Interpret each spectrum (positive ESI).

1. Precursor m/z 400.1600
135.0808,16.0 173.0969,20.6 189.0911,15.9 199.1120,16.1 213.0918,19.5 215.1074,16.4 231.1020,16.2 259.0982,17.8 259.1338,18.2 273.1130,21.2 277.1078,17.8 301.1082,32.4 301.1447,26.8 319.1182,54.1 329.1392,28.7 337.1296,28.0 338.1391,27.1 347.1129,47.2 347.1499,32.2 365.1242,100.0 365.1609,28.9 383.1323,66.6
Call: C18H26NO9+; most likely C18H22O9 as [M+NH4]+. No structure assigned. Eluted at 190 s.
Peaks:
173.0969: C12H13O+
189.0911: C12H13O2+
199.1120: C14H15O+
213.0918: C14H13O2+
215.1074: C14H15O2+
231.1020: C14H15O3+
259.1338: C16H19O3+
273.1130: C16H17O4+
277.1078: C15H17O5+
301.1082: C17H17O5+
319.1182: C17H19O6+
337.1296: C17H21O7+
347.1129: C18H19O7+
365.1242: C18H21O8+

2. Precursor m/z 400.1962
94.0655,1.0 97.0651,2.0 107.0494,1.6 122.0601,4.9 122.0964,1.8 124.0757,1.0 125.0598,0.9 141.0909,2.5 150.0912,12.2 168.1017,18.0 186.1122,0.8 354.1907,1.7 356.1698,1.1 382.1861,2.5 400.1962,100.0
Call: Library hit: Onetine; C19H29NO8; [M+H]+; CC1CC(O)(C(C)O)C(=O)OC2CCN(C)CC=C(COC(=O)C1(C)O)C2=O. Eluted at 174 s.
Peaks:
94.0655: C6H8N+
97.0651: C6H9O+
107.0494: C7H7O+
122.0601: C7H8NO+
122.0964: C8H12N+
124.0757: C7H10NO+
125.0598: C7H9O2+
141.0909: C8H13O2+
150.0912: C9H12NO+
168.1017: C9H14NO2+
186.1122: C9H16NO3+
354.1907: C18H28NO6+
382.1861: C19H28NO7+
400.1962: C19H30NO8+ precursor

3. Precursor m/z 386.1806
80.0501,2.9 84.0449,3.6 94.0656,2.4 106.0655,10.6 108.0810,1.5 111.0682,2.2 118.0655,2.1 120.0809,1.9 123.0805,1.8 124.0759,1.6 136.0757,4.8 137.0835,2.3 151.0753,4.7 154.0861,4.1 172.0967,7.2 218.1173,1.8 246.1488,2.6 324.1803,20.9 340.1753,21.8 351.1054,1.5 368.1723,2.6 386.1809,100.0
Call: C18H28NO8+; most likely C18H27NO8 as [M+H]+. No structure assigned. Eluted at 178 s.
Peaks:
80.0501: C5H6N+
84.0449: C4H6NO+
94.0656: C6H8N+
106.0655: C7H8N+
108.0810: C7H10N+
118.0655: C8H8N+
120.0809: C8H10N+
123.0805: C8H11O+
124.0759: C7H10NO+
136.0757: C8H10NO+
137.0835: C8H11NO+•
151.0753: C9H11O2+
154.0861: C8H12NO2+
172.0967: C8H14NO3+
218.1173: C13H16NO2+
246.1488: C15H20NO2+
324.1803: C17H26NO5+
340.1753: C17H26NO6+
368.1723: C18H26NO7+
386.1809: C18H28NO8+ precursor

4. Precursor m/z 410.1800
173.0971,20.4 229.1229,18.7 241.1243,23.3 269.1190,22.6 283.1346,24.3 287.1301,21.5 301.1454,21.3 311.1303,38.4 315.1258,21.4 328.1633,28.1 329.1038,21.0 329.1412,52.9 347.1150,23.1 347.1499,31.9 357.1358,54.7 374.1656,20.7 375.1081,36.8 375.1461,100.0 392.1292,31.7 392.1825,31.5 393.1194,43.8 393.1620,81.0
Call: No confident match or formula. Eluted at 225 s.

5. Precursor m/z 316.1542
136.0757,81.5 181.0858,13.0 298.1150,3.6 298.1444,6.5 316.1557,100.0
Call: The ion is C18H22NO4+. Eluted at 159 s.
Peaks:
136.0757: C8H10NO+
181.0858: C10H13O3+
298.1444: C18H20NO3+
316.1557: C18H22NO4+ precursor

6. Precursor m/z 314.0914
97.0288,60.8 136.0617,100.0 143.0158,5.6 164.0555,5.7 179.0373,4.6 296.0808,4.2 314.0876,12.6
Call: 5'-Deoxy-5'-(methylsulfinyl)adenosine, C11H15N5O4S, [M+H]+, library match (level 2). SMILES CS(=O)CC1OC(n2cnc3c(N)ncnc32)C(O)C1O. Eluted at 86 s.
Peaks:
97.0288: C5H5O2+
136.0617: C5H6N5+ protonated adenine
143.0158: C6H7O2S+

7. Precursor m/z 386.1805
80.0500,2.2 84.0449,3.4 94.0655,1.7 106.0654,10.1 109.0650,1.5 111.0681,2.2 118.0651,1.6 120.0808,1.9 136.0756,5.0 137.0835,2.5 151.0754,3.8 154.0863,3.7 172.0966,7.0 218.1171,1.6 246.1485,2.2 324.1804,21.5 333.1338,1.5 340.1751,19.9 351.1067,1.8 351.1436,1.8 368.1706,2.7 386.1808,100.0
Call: C18H28NO8+; most likely C18H27NO8 as [M+H]+. No structure assigned. Eluted at 184 s.
Peaks:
80.0500: C5H6N+
84.0449: C4H6NO+
94.0655: C6H8N+
106.0654: C7H8N+
109.0650: C7H9O+
118.0651: C8H8N+
120.0808: C8H10N+
136.0756: C8H10NO+
137.0835: C8H11NO+•
151.0754: C9H11O2+
154.0863: C8H12NO2+
172.0966: C8H14NO3+
218.1171: C13H16NO2+
246.1485: C15H20NO2+
324.1804: C17H26NO5+
333.1338: C18H21O6+
340.1751: C17H26NO6+
351.1436: C18H23O7+
368.1706: C18H26NO7+
386.1808: C18H28NO8+ precursor

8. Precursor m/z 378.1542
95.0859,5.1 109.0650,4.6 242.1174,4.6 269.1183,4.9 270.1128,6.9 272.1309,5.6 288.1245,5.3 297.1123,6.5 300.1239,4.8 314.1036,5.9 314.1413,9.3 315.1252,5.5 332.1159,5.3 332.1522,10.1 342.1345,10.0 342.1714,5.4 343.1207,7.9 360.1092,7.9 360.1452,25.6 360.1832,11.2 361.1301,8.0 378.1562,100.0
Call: The ion is C19H24NO7+. Eluted at 210 s.
Peaks:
95.0859: C7H11+
109.0650: C7H9O+
242.1174: C15H16NO2+
269.1183: C17H17O3+
270.1128: C16H16NO3+
288.1245: C16H18NO4+
297.1123: C18H17O4+
300.1239: C17H18NO4+
314.1036: C17H16NO5+
342.1345: C19H20NO5+
360.1452: C19H22NO6+
361.1301: C19H21O7+
378.1562: C19H24NO7+ precursor

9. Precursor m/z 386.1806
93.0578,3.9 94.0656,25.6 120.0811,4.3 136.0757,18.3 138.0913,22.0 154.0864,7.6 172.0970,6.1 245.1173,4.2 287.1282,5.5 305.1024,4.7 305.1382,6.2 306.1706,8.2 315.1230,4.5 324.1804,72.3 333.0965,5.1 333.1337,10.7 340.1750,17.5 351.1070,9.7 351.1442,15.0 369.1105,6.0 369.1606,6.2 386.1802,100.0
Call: C18H28NO8+; most likely C18H27NO8 as [M+H]+. No structure assigned. Eluted at 211 s.
Peaks:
94.0656: C6H8N+
120.0811: C8H10N+
136.0757: C8H10NO+
138.0913: C8H12NO+
154.0864: C8H12NO2+
172.0970: C8H14NO3+
245.1173: C15H17O3+
287.1282: C17H19O4+
305.1024: C16H17O6+
305.1382: C17H21O5+
306.1706: C17H24NO4+
315.1230: C18H19O5+
324.1804: C17H26NO5+
333.1337: C18H21O6+
351.1442: C18H23O7+
386.1802: C18H28NO8+ precursor

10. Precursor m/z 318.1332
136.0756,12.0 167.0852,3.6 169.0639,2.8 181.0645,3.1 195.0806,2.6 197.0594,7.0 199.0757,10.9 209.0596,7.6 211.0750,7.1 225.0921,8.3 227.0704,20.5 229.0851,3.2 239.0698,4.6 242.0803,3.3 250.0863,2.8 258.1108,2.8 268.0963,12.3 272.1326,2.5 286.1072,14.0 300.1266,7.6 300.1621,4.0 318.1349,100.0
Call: C17H20NO5+; most likely C17H19NO5 as [M+H]+. No structure assigned. Eluted at 206 s.
Peaks:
136.0756: C8H10NO+
167.0852: C13H11+
181.0645: C13H9O+
195.0806: C14H11O+
197.0594: C13H9O2+
199.0757: C13H11O2+
209.0596: C14H9O2+
211.0750: C14H11O2+
225.0921: C15H13O2+
227.0704: C14H11O3+
239.0698: C15H11O3+
250.0863: C16H12NO2+
286.1072: C16H16NO4+
318.1349: C17H20NO5+ precursor
Candidates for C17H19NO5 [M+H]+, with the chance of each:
Haemanthidine, COC1C=CC23c4cc5c(cc4C(O)N(CC2O)C3C1)OCO5 0.18
COC1C=CC23c4cc5c(cc4C(O)OC2CNC3C1)OCO5 (in silico) 0.03
other 0.79

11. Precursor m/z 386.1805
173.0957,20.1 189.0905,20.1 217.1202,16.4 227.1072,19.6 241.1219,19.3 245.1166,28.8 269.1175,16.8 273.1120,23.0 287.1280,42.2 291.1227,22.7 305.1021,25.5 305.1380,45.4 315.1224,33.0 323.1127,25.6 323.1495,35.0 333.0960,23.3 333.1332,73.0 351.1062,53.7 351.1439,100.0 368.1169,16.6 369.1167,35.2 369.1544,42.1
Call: C18H28NO8+; most likely C18H24O8 as [M+NH4]+. No structure assigned. Eluted at 228 s.
Peaks:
173.0957: C12H13O+
189.0905: C12H13O2+
227.1072: C15H15O2+
241.1219: C16H17O2+
269.1175: C17H17O3+
273.1120: C16H17O4+
287.1280: C17H19O4+
291.1227: C16H19O5+
305.1021: C16H17O6+
315.1224: C18H19O5+
323.1127: C16H19O7+
323.1495: C17H23O6+
333.1332: C18H21O6+
351.1439: C18H23O7+
369.1544: C18H25O8+

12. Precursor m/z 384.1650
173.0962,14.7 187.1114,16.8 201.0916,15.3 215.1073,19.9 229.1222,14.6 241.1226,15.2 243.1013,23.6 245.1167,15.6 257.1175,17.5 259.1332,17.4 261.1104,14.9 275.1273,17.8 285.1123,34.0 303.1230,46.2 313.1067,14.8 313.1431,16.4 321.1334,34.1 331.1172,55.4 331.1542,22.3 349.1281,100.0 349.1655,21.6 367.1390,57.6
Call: The ion is C18H26NO8+. Eluted at 213 s.
Peaks:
173.0962: C12H13O+
187.1114: C13H15O+
201.0916: C13H13O2+
215.1073: C14H15O2+
229.1222: C15H17O2+
241.1226: C16H17O2+
243.1013: C15H15O3+
257.1175: C16H17O3+
259.1332: C16H19O3+
285.1123: C17H17O4+
303.1230: C17H19O5+
321.1334: C17H21O6+
331.1172: C18H19O6+
349.1281: C18H21O7+
367.1390: C18H23O8+

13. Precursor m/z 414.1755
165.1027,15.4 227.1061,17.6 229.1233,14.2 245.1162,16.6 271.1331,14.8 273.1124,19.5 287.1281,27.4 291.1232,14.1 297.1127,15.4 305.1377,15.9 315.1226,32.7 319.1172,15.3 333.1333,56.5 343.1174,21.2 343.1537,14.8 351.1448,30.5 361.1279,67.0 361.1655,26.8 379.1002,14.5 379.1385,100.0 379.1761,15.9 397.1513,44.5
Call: C19H28NO9+; most likely C19H24O9 as [M+NH4]+. No structure assigned. Eluted at 226 s.
Peaks:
229.1233: C15H17O2+
271.1331: C17H19O3+
273.1124: C16H17O4+
287.1281: C17H19O4+
291.1232: C16H19O5+
297.1127: C18H17O4+
315.1226: C18H19O5+
333.1333: C18H21O6+
343.1174: C19H19O6+
351.1448: C18H23O7+
361.1279: C19H21O7+
379.1385: C19H23O8+
397.1513: C19H25O9+

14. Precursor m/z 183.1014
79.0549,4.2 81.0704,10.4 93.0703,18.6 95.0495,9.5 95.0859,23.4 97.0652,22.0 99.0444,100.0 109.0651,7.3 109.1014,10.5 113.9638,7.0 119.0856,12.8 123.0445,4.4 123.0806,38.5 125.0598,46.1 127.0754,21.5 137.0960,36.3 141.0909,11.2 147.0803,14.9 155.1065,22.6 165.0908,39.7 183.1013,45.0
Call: The ion is C10H15O3+. Eluted at 200 s.
Peaks:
79.0549: C6H7+
81.0704: C6H9+
93.0703: C7H9+
95.0495: C6H7O+
95.0859: C7H11+
97.0652: C6H9O+
99.0444: C5H7O2+
109.0651: C7H9O+
109.1014: C8H13+
119.0856: C9H11+
123.0445: C7H7O2+
123.0806: C8H11O+
125.0598: C7H9O2+
127.0754: C7H11O2+
137.0960: C9H13O+
141.0909: C8H13O2+
147.0803: C10H11O+
155.1065: C9H15O2+
165.0908: C10H13O2+
183.1013: C10H15O3+ precursor

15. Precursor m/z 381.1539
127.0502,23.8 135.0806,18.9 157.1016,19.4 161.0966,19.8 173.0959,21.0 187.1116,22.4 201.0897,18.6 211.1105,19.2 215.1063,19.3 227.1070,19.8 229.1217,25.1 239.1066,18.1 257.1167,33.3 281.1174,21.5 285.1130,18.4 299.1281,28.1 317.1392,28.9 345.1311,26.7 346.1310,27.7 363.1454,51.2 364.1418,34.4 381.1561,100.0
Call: C19H25O8+; most likely C19H24O8 as [M+H]+. No structure assigned. Eluted at 219 s.
Peaks:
157.1016: C12H13+
161.0966: C11H13O+
173.0959: C12H13O+
187.1116: C13H15O+
215.1063: C14H15O2+
227.1070: C15H15O2+
239.1066: C16H15O2+
281.1174: C18H17O3+
285.1130: C17H17O4+
299.1281: C18H19O4+
317.1392: C18H21O5+
363.1454: C19H23O7+
381.1561: C19H25O8+ precursor

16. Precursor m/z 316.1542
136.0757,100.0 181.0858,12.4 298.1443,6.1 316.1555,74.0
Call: The ion is C18H22NO4+. Eluted at 166 s.
Peaks:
136.0757: C8H10NO+
181.0858: C10H13O3+
298.1443: C18H20NO3+
316.1555: C18H22NO4+ precursor

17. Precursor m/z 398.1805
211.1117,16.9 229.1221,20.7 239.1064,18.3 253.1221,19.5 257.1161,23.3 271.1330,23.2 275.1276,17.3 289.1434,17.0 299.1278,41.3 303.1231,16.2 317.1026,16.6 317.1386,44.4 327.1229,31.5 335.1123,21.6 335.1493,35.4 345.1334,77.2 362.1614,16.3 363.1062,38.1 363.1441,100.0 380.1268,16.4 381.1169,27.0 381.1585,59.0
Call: C19H28NO8+; most likely C19H24O8 as [M+NH4]+. No structure assigned. Eluted at 227 s.
Peaks:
211.1117: C15H15O+
229.1221: C15H17O2+
239.1064: C16H15O2+
253.1221: C17H17O2+
271.1330: C17H19O3+
275.1276: C16H19O4+
289.1434: C17H21O4+
299.1278: C18H19O4+
303.1231: C17H19O5+
317.1026: C17H17O6+
317.1386: C18H21O5+
327.1229: C19H19O5+
335.1123: C17H19O7+
335.1493: C18H23O6+
345.1334: C19H21O6+
362.1614: C19H24NO6+
363.1441: C19H23O7+

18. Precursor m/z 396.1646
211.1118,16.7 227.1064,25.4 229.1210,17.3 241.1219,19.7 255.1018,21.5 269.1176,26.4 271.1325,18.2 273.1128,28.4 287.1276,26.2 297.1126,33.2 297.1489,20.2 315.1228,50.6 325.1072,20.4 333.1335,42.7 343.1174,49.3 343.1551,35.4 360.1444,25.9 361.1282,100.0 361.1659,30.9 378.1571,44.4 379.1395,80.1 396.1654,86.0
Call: The ion is C19H26NO8+. Eluted at 228 s.
Peaks:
211.1118: C15H15O+
227.1064: C15H15O2+
241.1219: C16H17O2+
255.1018: C16H15O3+
269.1176: C17H17O3+
271.1325: C17H19O3+
273.1128: C16H17O4+
287.1276: C17H19O4+
297.1126: C18H17O4+
315.1228: C18H19O5+
325.1072: C19H17O5+
333.1335: C18H21O6+
343.1174: C19H19O6+
360.1444: C19H22NO6+
361.1282: C19H21O7+
379.1395: C19H23O8+
396.1654: C19H26NO8+ precursor

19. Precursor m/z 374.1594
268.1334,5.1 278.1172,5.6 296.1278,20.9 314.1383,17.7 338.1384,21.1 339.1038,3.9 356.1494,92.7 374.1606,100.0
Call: C20H24NO6+; most likely C20H23NO6 as [M+H]+. No structure assigned. Eluted at 205 s.
Peaks:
268.1334: C17H18NO2+
278.1172: C18H16NO2+
296.1278: C18H18NO3+
338.1384: C20H20NO4+
356.1494: C20H22NO5+
374.1606: C20H24NO6+ precursor

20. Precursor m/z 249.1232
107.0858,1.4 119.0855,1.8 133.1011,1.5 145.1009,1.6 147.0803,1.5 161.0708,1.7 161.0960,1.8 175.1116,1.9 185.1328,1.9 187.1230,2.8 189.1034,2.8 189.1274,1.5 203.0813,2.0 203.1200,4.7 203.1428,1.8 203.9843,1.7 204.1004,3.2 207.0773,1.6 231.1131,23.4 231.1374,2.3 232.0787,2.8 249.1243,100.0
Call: The ion is C13H17N2O3+. Eluted at 169 s.
Peaks:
107.0858: C8H11+
119.0855: C9H11+
133.1011: C10H13+
145.1009: C11H13+
147.0803: C10H11O+
161.0708: C9H9N2O+
161.0960: C11H13O+
175.1116: C12H15O+
187.1230: C12H15N2+
189.1034: C11H13N2O+
203.0813: C11H11N2O2+
207.0773: C10H11N2O3+
231.1131: C13H15N2O2+
249.1243: C13H17N2O3+ precursor

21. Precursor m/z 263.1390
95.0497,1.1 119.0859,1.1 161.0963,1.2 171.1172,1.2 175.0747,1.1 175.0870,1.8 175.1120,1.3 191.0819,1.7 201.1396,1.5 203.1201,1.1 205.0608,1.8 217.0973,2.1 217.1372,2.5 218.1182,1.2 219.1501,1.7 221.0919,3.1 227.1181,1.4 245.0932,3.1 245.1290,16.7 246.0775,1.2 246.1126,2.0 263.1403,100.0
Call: Best ion formula, uncertain: C14H19N2O3+. Eluted at 181 s.
Peaks:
95.0497: C6H7O+
119.0859: C9H11+
161.0963: C11H13O+
171.1172: C13H15+
175.0870: C10H11N2O+
175.1120: C12H15O+
191.0819: C10H11N2O2+
201.1396: C13H17N2+
205.0608: C10H9N2O3+
217.0973: C12H13N2O2+
218.1182: C13H16NO2+
219.1501: C13H19N2O+
221.0919: C11H13N2O3+
227.1181: C14H15N2O+
245.1290: C14H17N2O2+
246.1126: C14H16NO3+
263.1403: C14H19N2O3+ precursor

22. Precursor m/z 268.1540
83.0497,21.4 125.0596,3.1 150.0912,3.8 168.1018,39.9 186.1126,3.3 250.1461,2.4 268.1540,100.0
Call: The ion is C14H22NO4+. Eluted at 225 s.
Peaks:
83.0497: C5H7O+
125.0596: C7H9O2+
150.0912: C9H12NO+
168.1018: C9H14NO2+
186.1126: C9H16NO3+
268.1540: C14H22NO4+ precursor

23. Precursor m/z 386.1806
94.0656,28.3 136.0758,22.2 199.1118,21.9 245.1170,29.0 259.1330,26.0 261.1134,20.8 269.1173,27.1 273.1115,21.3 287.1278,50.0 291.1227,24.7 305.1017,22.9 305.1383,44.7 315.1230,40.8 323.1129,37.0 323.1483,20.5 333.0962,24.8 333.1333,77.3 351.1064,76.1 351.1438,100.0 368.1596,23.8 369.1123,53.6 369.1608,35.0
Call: The ion is C18H28NO8+. Eluted at 205 s.
Peaks:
199.1118: C14H15O+
245.1170: C15H17O3+
259.1330: C16H19O3+
261.1134: C15H17O4+
269.1173: C17H17O3+
287.1278: C17H19O4+
291.1227: C16H19O5+
305.1017: C16H17O6+
305.1383: C17H21O5+
315.1230: C18H19O5+
323.1129: C16H19O7+
333.1333: C18H21O6+
351.1438: C18H23O7+

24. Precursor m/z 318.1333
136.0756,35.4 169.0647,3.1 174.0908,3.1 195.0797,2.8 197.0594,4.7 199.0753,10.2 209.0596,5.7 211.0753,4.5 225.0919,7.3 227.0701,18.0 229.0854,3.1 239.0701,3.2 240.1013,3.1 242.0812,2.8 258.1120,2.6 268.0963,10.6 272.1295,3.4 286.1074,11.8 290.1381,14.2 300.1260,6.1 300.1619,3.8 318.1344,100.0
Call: C17H20NO5+; most likely C17H19NO5 as [M+H]+. No structure assigned. Eluted at 212 s.
Peaks:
136.0756: C8H10NO+
169.0647: C12H9O+
174.0908: C11H12NO+
197.0594: C13H9O2+
199.0753: C13H11O2+
209.0596: C14H9O2+
211.0753: C14H11O2+
225.0919: C15H13O2+
227.0701: C14H11O3+
229.0854: C14H13O3+
239.0701: C15H11O3+
242.0812: C14H12NO3+
272.1295: C16H18NO3+
286.1074: C16H16NO4+
318.1344: C17H20NO5+ precursor
Candidates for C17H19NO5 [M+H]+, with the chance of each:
Haemanthidine, COC1C=CC23c4cc5c(cc4C(O)N(CC2O)C3C1)OCO5 0.18
COC1C=CC23c4cc5c(cc4C(O)OC2CNC3C1)OCO5 (in silico) 0.03
other 0.79

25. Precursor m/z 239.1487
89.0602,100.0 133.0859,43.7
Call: The ion is C10H23O6+. May be an in-source fragment. Eluted at 167 s.
Peaks:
89.0602: C4H9O2+
133.0859: C6H13O3+

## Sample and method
Source given for the study: environmental samples
Mass spectrometer: Q Exactive
Preparation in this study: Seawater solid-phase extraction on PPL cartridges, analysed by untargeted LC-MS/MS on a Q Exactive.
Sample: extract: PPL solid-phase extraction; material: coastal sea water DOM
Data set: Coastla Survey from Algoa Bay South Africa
